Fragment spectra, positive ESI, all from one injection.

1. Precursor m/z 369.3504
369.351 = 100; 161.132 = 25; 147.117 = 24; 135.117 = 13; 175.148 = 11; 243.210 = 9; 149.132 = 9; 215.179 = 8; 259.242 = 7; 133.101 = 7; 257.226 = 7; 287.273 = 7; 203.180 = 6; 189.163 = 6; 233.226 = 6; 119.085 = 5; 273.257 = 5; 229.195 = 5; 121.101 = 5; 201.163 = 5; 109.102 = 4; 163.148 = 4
Ion formula C27H45+; adduct and structure open. RT 10.7 min.
Peak formulas, by exact mass: m/z 109.102 C8H13+; m/z 119.085 C9H11+; m/z 121.101 C9H13+; m/z 133.101 C10H13+; m/z 135.117 C10H15+; m/z 147.117 C11H15+; m/z 149.132 C11H17+; m/z 161.132 C12H17+; m/z 163.148 C12H19+; m/z 175.148 C13H19+; m/z 189.163 C14H21+; m/z 201.163 C15H21+; m/z 203.180 C15H23+; m/z 215.179 C16H23+; m/z 229.195 C17H25+; m/z 233.226 C17H29+; m/z 243.210 C18H27+; m/z 257.226 C19H29+; m/z 259.242 C19H31+; m/z 273.257 C20H33+ (loss of C7H12); m/z 287.273 C21H35+ (loss of C6H10); m/z 369.351 precursor

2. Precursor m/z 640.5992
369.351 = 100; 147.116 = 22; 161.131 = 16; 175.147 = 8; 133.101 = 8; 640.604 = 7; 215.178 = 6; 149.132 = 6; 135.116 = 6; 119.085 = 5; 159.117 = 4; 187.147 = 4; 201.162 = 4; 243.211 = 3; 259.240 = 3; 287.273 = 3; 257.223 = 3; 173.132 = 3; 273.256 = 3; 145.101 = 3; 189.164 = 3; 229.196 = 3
CE 16:1, C43H74O2, [M+NH4]+; cholesteryl ester by its class-specific fragments. The chain is known only by its carbons and double bonds. RT 10.7 min.
Peak formulas, by exact mass: m/z 119.085 C9H11+; m/z 133.101 C10H13+; m/z 135.116 C10H15+; m/z 147.116 C11H15+; m/z 149.132 C11H17+; m/z 159.117 C12H15+; m/z 175.147 C13H19+; m/z 215.178 C16H23+; m/z 369.351 C27H45+; m/z 640.604 precursor

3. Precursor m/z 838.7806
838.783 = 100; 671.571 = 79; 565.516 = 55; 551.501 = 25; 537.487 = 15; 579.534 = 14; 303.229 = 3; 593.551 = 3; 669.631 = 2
Level 3: TG 49:0 | C52H100O6 | [M+NH4]+. RT 10.8 min.
Peak formulas, by exact mass: m/z 537.487 C34H65O4+; m/z 551.501 C35H67O4+; m/z 565.516 C36H69O4+; m/z 579.534 C37H71O4+; m/z 838.783 precursor

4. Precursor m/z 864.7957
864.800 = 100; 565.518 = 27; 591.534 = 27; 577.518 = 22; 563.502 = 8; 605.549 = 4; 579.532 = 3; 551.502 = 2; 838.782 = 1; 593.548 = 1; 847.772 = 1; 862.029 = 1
Lipid: TG 51:1 (C54H102O6, [M+NH4]+). Sum composition; the individual chains are not resolved. RT 10.8 min.
Peak formulas, by exact mass: m/z 551.502 C35H67O4+; m/z 563.502 C36H67O4+; m/z 565.518 C36H69O4+; m/z 577.518 C37H69O4+; m/z 579.532 C37H71O4+; m/z 591.534 C38H71O4+; m/z 605.549 C39H73O4+; m/z 838.782 C52H104NO6+ (loss of C2H2); m/z 864.800 precursor

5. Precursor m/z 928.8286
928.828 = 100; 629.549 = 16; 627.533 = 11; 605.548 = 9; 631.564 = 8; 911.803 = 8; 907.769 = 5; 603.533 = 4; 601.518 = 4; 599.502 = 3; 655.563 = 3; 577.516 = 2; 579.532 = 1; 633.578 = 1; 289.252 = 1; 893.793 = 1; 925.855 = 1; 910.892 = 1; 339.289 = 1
Lipid: TG 56:4 (C59H106O6, [M+NH4]+). Only the total of carbons and double bonds is known. RT 10.8 min.
Peak formulas, by exact mass: m/z 289.252 C20H33O+; m/z 577.516 C37H69O4+; m/z 579.532 C37H71O4+; m/z 599.502 C39H67O4+; m/z 601.518 C39H69O4+; m/z 603.533 C39H71O4+; m/z 605.548 C39H73O4+; m/z 627.533 C41H71O4+; m/z 629.549 C41H73O4+; m/z 631.564 C41H75O4+; m/z 633.578 C41H77O4+; m/z 655.563 C43H75O4+; m/z 893.793 C59H105O5+ (loss of H2O + NH3); m/z 911.803 C59H107O6+ (loss of NH3); m/z 928.828 precursor

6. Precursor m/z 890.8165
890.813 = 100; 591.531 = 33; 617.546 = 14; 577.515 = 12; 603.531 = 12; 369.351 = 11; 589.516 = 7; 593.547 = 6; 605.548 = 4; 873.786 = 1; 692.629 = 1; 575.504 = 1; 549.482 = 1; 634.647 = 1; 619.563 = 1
Level 3: TG 53:2 | C56H104O6 | [M+NH4]+. RT 10.9 min.
Peak formulas, by exact mass: m/z 369.351 C27H45+; m/z 589.516 C38H69O4+; m/z 591.531 C38H71O4+; m/z 593.547 C38H73O4+; m/z 603.531 C39H71O4+; m/z 605.548 C39H73O4+; m/z 890.813 precursor

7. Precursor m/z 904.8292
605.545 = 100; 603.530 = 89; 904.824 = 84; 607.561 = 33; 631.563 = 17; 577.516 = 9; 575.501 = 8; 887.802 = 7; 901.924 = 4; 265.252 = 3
triacylglycerol; TG 54:2; C57H106O6; [M+NH4]+. RT 10.9 min.
Peak formulas, by exact mass: m/z 575.501 C37H67O4+; m/z 577.516 C37H69O4+; m/z 631.563 C41H75O4+; m/z 887.802 C57H107O6+ (loss of NH3); m/z 904.824 precursor

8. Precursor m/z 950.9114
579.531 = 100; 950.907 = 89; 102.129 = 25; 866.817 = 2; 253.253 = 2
Ion formula C60H120NO6+; adduct and structure open. RT 11.0 min.
Peak formulas, by exact mass: m/z 579.531 C37H71O4+; m/z 950.907 precursor

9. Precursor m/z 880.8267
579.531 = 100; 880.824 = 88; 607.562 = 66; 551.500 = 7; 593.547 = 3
triacylglycerol; TG 52:0; C55H106O6; [M+NH4]+. Only the total of carbons and double bonds is known. RT 11.1 min.
Peak formulas, by exact mass: m/z 551.500 C35H67O4+; m/z 579.531 C37H71O4+; m/z 607.562 C39H75O4+; m/z 880.824 precursor

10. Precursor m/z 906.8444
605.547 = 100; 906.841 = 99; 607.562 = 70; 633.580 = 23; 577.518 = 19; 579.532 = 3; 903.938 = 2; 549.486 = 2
[M+NH4]+ of TG 54:1, C57H108O6 (rule-based lipid annotation). RT 11.1 min.
Peak formulas, by exact mass: m/z 577.518 C37H69O4+; m/z 605.547 C39H73O4+; m/z 607.562 C39H75O4+; m/z 633.580 C41H77O4+; m/z 906.841 precursor

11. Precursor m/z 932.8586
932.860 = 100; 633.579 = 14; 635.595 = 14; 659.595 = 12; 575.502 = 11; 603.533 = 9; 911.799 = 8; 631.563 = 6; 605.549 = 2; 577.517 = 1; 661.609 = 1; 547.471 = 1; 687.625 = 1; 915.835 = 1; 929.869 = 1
Level 3: TG 56:2 | C59H110O6 | [M+NH4]+. RT 11.2 min.
Peak formulas, by exact mass: m/z 547.471 C35H63O4+; m/z 575.502 C37H67O4+; m/z 577.517 C37H69O4+; m/z 603.533 C39H71O4+; m/z 605.549 C39H73O4+; m/z 631.563 C41H75O4+; m/z 633.579 C41H77O4+; m/z 635.595 C41H79O4+; m/z 659.595 C43H79O4+; m/z 661.609 C43H81O4+; m/z 687.625 C45H83O4+; m/z 915.835 C59H111O6+ (loss of NH3); m/z 932.860 precursor

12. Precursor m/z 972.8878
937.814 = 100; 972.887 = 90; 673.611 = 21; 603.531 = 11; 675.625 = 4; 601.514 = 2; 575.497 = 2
Level 3: TG 59:3 | C62H114O6 | [M+NH4]+. Sum composition; the individual chains are not resolved. RT 11.2 min.
Peak formulas, by exact mass: m/z 603.531 C39H71O4+; m/z 673.611 C44H81O4+; m/z 675.625 C44H83O4+; m/z 972.887 precursor

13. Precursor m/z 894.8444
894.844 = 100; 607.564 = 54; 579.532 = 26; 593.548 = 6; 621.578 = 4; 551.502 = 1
Lipid: TG 53:0 (C56H108O6, [M+NH4]+). RT 11.2 min.
Peak formulas, by exact mass: m/z 579.532 C37H71O4+; m/z 593.548 C38H73O4+; m/z 607.564 C39H75O4+; m/z 621.578 C40H77O4+; m/z 894.844 precursor

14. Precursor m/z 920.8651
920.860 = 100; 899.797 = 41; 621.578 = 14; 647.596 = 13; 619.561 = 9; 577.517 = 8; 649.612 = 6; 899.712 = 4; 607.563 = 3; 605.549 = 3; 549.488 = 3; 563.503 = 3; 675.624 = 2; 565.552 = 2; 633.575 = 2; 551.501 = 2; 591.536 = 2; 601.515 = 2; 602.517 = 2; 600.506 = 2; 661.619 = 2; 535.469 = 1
triacylglycerol; TG 55:1; C58H110O6; [M+NH4]+. Only the total of carbons and double bonds is known. RT 11.3 min.
Peak formulas, by exact mass: m/z 549.488 C35H65O4+; m/z 551.501 C35H67O4+; m/z 563.503 C36H67O4+; m/z 565.552 C37H73O3+; m/z 577.517 C37H69O4+; m/z 591.536 C38H71O4+; m/z 605.549 C39H73O4+; m/z 607.563 C39H75O4+; m/z 621.578 C40H77O4+; m/z 647.596 C42H79O4+; m/z 649.612 C42H81O4+; m/z 675.624 C44H83O4+; m/z 920.860 precursor

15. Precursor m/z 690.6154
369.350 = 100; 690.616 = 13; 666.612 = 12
Fragments are those of a cholesteryl ester. Mass fits CE 20:4, C47H76O2, as [M+NH4]+. The chain is known only by its carbons and double bonds. RT 11.3 min.
Peak formulas, by exact mass: m/z 369.350 C27H45+; m/z 690.616 precursor

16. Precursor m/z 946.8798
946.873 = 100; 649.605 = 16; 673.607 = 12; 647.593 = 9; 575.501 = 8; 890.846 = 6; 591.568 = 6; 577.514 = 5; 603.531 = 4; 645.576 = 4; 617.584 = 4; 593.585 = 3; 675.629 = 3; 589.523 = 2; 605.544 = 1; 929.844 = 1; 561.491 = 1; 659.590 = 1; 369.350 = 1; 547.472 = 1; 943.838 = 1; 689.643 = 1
Level 3: TG 57:2 | C60H112O6 | [M+NH4]+. Sum composition; the individual chains are not resolved. RT 11.3 min.
Peak formulas, by exact mass: m/z 369.350 C27H45+; m/z 547.472 C35H63O4+; m/z 561.491 C36H65O4+; m/z 575.501 C37H67O4+; m/z 591.568 C39H75O3+; m/z 593.585 C39H77O3+; m/z 603.531 C39H71O4+; m/z 617.584 C41H77O3+; m/z 647.593 C42H79O4+; m/z 675.629 C44H83O4+; m/z 689.643 C45H85O4+; m/z 946.873 precursor

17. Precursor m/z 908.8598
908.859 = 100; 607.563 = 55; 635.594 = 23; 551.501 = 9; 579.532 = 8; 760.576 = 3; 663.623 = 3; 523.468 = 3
Level 3: TG 54:0 | C57H110O6 | [M+NH4]+. Only the total of carbons and double bonds is known. RT 11.4 min.
Peak formulas, by exact mass: m/z 551.501 C35H67O4+; m/z 579.532 C37H71O4+; m/z 607.563 C39H75O4+; m/z 635.594 C41H79O4+; m/z 908.859 precursor

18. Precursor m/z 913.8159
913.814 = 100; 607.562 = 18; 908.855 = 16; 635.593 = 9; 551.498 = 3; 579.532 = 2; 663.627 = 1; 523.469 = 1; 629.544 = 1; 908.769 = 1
Best ion formula, uncertain: C57H110NaO6+. RT 11.4 min.
Peak formulas, by exact mass: m/z 551.498 C33H68NaO4+; m/z 629.544 C39H74NaO4+; m/z 913.814 precursor

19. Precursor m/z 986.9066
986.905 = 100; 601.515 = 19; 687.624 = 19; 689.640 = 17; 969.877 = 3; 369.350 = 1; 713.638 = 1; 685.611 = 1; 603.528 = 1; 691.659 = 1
Lipid: TG 60:3 (C63H116O6, [M+NH4]+). Only the total of carbons and double bonds is known. RT 11.5 min.
Peak formulas, by exact mass: m/z 369.350 C27H45+; m/z 601.515 C39H69O4+; m/z 687.624 C45H83O4+; m/z 689.640 C45H85O4+; m/z 986.905 precursor

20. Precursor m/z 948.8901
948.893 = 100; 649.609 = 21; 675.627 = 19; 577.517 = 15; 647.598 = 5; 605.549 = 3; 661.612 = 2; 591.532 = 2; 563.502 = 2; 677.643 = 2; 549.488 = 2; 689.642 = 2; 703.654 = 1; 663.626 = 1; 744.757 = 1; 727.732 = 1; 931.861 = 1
Lipid: TG 57:1 (C60H114O6, [M+NH4]+). Sum composition; the individual chains are not resolved. RT 11.5 min.
Peak formulas, by exact mass: m/z 549.488 C35H65O4+; m/z 563.502 C36H67O4+; m/z 577.517 C37H69O4+; m/z 591.532 C38H71O4+; m/z 605.549 C39H73O4+; m/z 647.598 C42H79O4+; m/z 649.609 C42H81O4+; m/z 661.612 C43H81O4+; m/z 663.626 C43H83O4+; m/z 675.627 C44H83O4+; m/z 677.643 C44H85O4+; m/z 689.642 C45H85O4+; m/z 744.757 C50H98NO2+; m/z 948.893 precursor

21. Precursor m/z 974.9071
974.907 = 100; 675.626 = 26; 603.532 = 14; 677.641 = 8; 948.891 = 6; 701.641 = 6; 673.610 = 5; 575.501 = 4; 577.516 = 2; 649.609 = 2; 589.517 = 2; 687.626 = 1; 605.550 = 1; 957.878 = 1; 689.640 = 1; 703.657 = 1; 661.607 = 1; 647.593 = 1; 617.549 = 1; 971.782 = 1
Ion formula C62H120NO6+; adduct and structure open. RT 11.5 min.
Peak formulas, by exact mass: m/z 575.501 C37H67O4+; m/z 577.516 C37H69O4+; m/z 589.517 C38H69O4+; m/z 603.532 C39H71O4+; m/z 605.550 C39H73O4+; m/z 649.609 C42H81O4+; m/z 673.610 C44H81O4+; m/z 675.626 C44H83O4+; m/z 677.641 C44H85O4+; m/z 687.626 C45H83O4+; m/z 701.641 C46H85O4+; m/z 948.891 C60H118NO6+ (loss of C2H2); m/z 974.907 precursor

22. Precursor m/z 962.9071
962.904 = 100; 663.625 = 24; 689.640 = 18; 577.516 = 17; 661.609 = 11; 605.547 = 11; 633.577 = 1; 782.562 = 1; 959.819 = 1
[M+NH4]+ of TG 58:1, C61H116O6 (rule-based lipid annotation). RT 11.7 min.
Peak formulas, by exact mass: m/z 577.516 C37H69O4+; m/z 605.547 C39H73O4+; m/z 661.609 C43H81O4+; m/z 663.625 C43H83O4+; m/z 689.640 C45H85O4+; m/z 962.904 precursor

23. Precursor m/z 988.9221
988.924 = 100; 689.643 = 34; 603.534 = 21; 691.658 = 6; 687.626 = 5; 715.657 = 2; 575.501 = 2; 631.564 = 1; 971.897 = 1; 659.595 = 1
triacylglycerol; TG 60:2; C63H118O6; [M+NH4]+. Sum composition; the individual chains are not resolved. RT 11.7 min.
Peak formulas, by exact mass: m/z 575.501 C37H67O4+; m/z 603.534 C39H71O4+; m/z 631.564 C41H75O4+; m/z 687.626 C45H83O4+; m/z 689.643 C45H85O4+; m/z 691.658 C45H87O4+; m/z 715.657 C47H87O4+; m/z 988.924 precursor

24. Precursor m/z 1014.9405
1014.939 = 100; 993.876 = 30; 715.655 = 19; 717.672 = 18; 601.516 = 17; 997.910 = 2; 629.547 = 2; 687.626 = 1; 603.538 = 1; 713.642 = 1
triacylglycerol; TG 62:3; C65H120O6; [M+NH4]+. Only the total of carbons and double bonds is known. RT 11.8 min.
Peak formulas, by exact mass: m/z 601.516 C39H69O4+; m/z 629.547 C41H73O4+; m/z 687.626 C45H83O4+; m/z 715.655 C47H87O4+; m/z 717.672 C47H89O4+; m/z 997.910 C65H121O6+ (loss of NH3); m/z 1014.939 precursor

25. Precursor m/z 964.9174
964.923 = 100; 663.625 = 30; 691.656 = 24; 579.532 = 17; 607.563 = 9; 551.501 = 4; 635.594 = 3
Best ion formula, uncertain: C61H122NO6+. RT 11.9 min.
Peak formulas, by exact mass: m/z 551.501 C35H67O4+; m/z 579.532 C37H71O4+; m/z 607.563 C39H75O4+; m/z 635.594 C41H79O4+; m/z 663.625 C43H83O4+; m/z 691.656 C45H87O4+; m/z 964.923 precursor

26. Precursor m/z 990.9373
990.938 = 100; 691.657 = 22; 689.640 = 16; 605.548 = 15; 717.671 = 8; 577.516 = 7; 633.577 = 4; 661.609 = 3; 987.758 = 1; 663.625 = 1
[M+NH4]+ of TG 60:1, C63H120O6 (rule-based lipid annotation). RT 12.0 min.
Peak formulas, by exact mass: m/z 577.516 C37H69O4+; m/z 605.548 C39H73O4+; m/z 633.577 C41H77O4+; m/z 661.609 C43H81O4+; m/z 689.640 C45H85O4+; m/z 691.657 C45H87O4+; m/z 717.671 C47H89O4+; m/z 990.938 precursor

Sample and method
Run type: pooled QC
Title: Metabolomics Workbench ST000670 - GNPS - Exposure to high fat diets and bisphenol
